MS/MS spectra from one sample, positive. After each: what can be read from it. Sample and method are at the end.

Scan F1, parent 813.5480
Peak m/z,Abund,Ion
245.1537,0.088,C16H21O2+
271.1693,0.132,C18H23O2+
307.2428,0.053,C23H31+
335.2368,0.238,C24H31O+
336.2394,0.060,
353.2472,1.000,C24H33O2+
354.2507,0.229,
355.2607,0.252,C24H35O2+
371.2578,0.453,C24H35O3+
372.2603,0.115,
373.2727,0.205,C24H37O3+
389.2682,0.520,C24H37O4+
390.2701,0.114,
407.2784,0.182,C24H39O5+
Call: The ion is C48H77O10+. Likely class: Steroids and steroid derivatives. Retention 6.4 min.

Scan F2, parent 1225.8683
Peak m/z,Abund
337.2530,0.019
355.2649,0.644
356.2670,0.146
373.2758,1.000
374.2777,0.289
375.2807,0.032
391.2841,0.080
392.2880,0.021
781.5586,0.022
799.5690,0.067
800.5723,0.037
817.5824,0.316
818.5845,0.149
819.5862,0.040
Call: Not annotated. Retention 6.9 min.

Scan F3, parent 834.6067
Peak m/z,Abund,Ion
355.2631,1.000,C24H35O2+
356.2662,0.250,
357.2688,0.033,
373.2736,0.697,C24H37O3+
374.2762,0.166,
391.2823,0.059,C24H39O4+
426.3206,0.180,C24H44NO5+
427.3233,0.045,
431.2764,0.345,C26H39O5+
447.2402,0.063,
465.2520,0.065,
623.4047,0.033,
632.4081,0.069,C36H58NO8+
632.9139,0.040,
Call: The ion is C48H84NO10+. Retention 6.9 min.

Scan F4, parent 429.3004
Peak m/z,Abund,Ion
121.1016,0.313,C9H13+
145.1015,0.736,C11H13+
159.1172,0.532,C12H15+
161.1322,0.646,C12H17+
171.1187,0.372,
185.1299,0.291,
187.1481,0.285,C14H19+
211.1480,0.306,C16H19+
213.1646,0.474,C16H21+
239.1762,0.389,
255.2056,0.334,
367.3012,0.281,C26H39O+ (loss of CH2O3)
384.2980,0.326,
411.2901,1.000,C27H39O3+ (loss of H2O)
Call: The ion is C27H41O4+. Likely class: Steroids and steroid derivatives. Retention 7.3 min.
Structure candidates for C27H44O6 [M+H-2H2O]+, most likely first: 0.30 CC(CC=CC(CO)C(=O)O)C1CCC2C3C(O)CC4CC(O)CCC4(C)C3CC(O)C12C | 0.70 not listed

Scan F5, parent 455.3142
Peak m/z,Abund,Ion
107.0845,0.411,C8H11+
145.0992,0.356,C11H13+
149.0942,1.000,C10H13O+
161.1315,0.449,C12H17+
173.1316,0.414,C13H17+
175.1490,0.302,C13H19+
177.1650,0.245,
185.1317,0.364,C14H17+
187.1111,0.258,C13H15O+
187.1487,0.468,C14H19+
231.1372,0.267,C15H19O2+
233.1539,0.317,C15H21O2+
409.3065,0.274,C28H41O2+ (loss of CH2O2)
437.3040,0.239,C29H41O3+ (loss of H2O)
Call: The ion is C29H43O4+. Retention 7.4 min.

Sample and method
Organism: Mus musculus
Mass spectrometer: maXis
Preparation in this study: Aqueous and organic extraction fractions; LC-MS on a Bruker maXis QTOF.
Extract: aqueous
Dataset: Mouse dataset
